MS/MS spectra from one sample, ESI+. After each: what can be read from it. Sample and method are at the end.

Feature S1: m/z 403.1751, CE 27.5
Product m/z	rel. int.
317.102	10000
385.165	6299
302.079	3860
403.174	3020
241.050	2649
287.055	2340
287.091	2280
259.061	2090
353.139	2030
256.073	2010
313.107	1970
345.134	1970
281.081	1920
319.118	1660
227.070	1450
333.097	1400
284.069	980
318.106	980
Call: Ion C22H27O7+, likely [M+H]+ of C22H26O7; structure open.

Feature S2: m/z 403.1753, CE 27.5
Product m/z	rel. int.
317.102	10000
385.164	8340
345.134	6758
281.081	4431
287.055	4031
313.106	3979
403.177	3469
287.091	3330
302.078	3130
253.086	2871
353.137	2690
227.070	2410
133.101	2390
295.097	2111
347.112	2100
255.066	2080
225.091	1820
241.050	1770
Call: Ion C22H27O7+, likely [M+H]+ of C22H26O7; structure open.

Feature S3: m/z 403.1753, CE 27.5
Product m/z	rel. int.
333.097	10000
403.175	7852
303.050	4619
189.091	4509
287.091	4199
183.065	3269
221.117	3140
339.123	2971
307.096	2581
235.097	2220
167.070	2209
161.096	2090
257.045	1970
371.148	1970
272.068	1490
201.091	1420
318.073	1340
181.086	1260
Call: Fragments: 333.097 C17H17O7+, 303.050 C15H11O7+. Ion C22H27O7+, likely [M+H]+ of C22H26O7; structure open.

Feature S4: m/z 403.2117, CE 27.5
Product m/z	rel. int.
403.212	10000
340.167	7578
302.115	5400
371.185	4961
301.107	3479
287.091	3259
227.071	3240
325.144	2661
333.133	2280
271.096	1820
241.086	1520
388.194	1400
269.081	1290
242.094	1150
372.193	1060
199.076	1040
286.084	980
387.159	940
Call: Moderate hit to Schisanhenol, CC1Cc2cc(OC)c(OC)c(OC)c2-c2c(cc(OC)c(OC)c2O)CC1C; C23H30O6 as [M+H]+. The formula is firmer than the structure.

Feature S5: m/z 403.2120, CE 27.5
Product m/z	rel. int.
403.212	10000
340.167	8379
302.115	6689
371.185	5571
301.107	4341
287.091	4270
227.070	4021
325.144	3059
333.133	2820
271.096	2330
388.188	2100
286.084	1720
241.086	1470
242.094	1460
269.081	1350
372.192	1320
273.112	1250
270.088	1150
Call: [M+H]+ of C23H30O6. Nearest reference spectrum Schisanhenol, CC1Cc2cc(OC)c(OC)c(OC)c2-c2c(cc(OC)c(OC)c2O)CC1C; the fit is partial, so an isomer is as likely.

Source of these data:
Source given for the study: Schisandra chinensis
MS platform: Q Exactive
Dataset: Reference metabolome of Schisandra chinensis, several tissues, redundant spectra removed
